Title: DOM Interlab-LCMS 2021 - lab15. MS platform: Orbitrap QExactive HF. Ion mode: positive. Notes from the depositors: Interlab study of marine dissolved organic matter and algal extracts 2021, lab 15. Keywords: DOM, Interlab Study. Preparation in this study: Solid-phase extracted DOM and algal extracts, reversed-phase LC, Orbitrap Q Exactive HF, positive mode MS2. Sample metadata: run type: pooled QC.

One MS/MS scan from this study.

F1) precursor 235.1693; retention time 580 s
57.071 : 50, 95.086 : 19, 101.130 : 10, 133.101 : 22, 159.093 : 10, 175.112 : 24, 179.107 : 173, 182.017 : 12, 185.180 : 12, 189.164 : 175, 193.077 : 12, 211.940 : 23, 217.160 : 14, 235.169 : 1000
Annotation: Ion C15H23O2+, likely [M+H]+ of C15H22O2; structure open.
Assigned peaks: 57.071 C4H9+; 95.086 C7H11+; 133.101 C10H13+; 175.112 C12H15O+; 179.107 C11H15O2+; 189.164 C14H21+; 217.160 C15H21O+; 235.169 precursor
Ranked candidates for C15H22O2 [M+H]+: 3,5-Di-tert-butylbenzoic acid, CC(C)(C)c1cc(C(=O)O)cc(C(C)(C)C)c1 0.07; 3-(4-tert-butylphenyl)-2,2-dimethylpropanoic acid, CC(C)(Cc1ccc(C(C)(C)C)cc1)C(=O)O 0.05; 2-(4-tert-butyl-2,6-dimethylphenyl)propanoic acid, Cc1cc(C(C)(C)C)cc(C)c1C(C)C(=O)O 0.05; CC1(C)CC2(C)CC=CC23C(C(=O)O)CCC13 0.04; other 0.79
